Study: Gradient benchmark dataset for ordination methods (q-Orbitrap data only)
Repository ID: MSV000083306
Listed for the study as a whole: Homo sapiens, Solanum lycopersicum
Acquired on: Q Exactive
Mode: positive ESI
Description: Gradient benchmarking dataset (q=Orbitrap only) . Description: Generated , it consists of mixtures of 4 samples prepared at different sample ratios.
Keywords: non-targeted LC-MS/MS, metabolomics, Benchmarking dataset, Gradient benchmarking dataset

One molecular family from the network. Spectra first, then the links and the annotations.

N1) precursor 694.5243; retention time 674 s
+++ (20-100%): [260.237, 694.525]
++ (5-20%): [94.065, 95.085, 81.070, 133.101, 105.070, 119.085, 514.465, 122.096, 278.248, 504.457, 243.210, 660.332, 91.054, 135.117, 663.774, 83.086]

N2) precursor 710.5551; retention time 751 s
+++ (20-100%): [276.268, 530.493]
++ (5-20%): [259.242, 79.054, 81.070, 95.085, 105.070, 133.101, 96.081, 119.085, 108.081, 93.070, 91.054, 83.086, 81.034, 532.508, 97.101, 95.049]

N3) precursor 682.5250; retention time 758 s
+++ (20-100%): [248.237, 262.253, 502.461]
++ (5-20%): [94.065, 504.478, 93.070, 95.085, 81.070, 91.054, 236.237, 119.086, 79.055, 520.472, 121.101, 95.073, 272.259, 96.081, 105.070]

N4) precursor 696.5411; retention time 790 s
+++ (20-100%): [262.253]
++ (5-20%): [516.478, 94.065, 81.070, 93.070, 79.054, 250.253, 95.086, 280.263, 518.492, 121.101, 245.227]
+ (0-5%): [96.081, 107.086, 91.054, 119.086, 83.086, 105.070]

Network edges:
N4 vs N3: delta m/z 14.016, +CH2
N2 vs N4: delta m/z 14.014, +CH2
N4 vs N1: delta m/z 2.017, +H2

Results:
N4: Likely formula C40H73NO8 ([M+H]+, ion C40H74NO8+). Class: Sphingolipids. (p = 0.99)
N3: [M+H]+ of HexCer 33:3;O2, C39H71NO8.
N2: The ion is C41H76NO8+. (p = 0.95)
N1: Likely formula C40H71NO8 ([M+H]+, ion C40H72NO8+). Class: Sphingolipids. (p = 0.98)
